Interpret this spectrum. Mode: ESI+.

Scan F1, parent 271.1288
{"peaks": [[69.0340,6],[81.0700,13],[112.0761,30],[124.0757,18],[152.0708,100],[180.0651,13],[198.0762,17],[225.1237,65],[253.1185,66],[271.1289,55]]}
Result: Composition C12H19N2O5+; not identified further. Class: Carboxylic acids and derivatives. (p = 0.98). Elutes at 388 s.
Peak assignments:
- m/z 271.1289 precursor
- m/z 253.1185 C12H17N2O4+ loss of H2O
- m/z 225.1237 C11H17N2O3+ loss of CH2O2
- m/z 198.0762 C9H12NO4+ loss of C3H7NO
- m/z 180.0651 C9H10NO3+ loss of C3H9NO2
- m/z 152.0708 C8H10NO2+
- m/z 124.0757 C7H10NO+
- m/z 112.0761 C6H10NO+
- m/z 81.0700 C6H9+
- m/z 69.0340 C4H5O+

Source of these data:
Species: Camellia sinensis
MS platform: Thermo Q-Exactive Focus
Preparation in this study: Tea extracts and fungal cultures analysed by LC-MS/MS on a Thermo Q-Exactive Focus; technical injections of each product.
Treatment: Liubao tea
Material: dark tea leaves
Time: 6 years storage
Factory: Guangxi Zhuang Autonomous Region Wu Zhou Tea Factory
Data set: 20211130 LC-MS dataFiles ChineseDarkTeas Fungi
